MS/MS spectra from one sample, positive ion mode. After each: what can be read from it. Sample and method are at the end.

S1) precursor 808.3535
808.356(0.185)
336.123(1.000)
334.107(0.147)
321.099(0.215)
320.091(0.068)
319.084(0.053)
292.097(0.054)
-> Not annotated. CE 27.5.

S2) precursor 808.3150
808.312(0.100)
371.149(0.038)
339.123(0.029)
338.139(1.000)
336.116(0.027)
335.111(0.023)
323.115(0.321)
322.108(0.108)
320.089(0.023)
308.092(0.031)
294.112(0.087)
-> Unassigned. CE 27.5.

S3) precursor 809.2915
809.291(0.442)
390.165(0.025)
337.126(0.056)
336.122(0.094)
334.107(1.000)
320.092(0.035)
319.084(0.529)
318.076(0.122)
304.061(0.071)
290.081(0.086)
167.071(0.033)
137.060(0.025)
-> Unassigned. CE 27.5.

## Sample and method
Organism listed for the study: Coptis chinensis
MS platform: Q Exactive
Dataset: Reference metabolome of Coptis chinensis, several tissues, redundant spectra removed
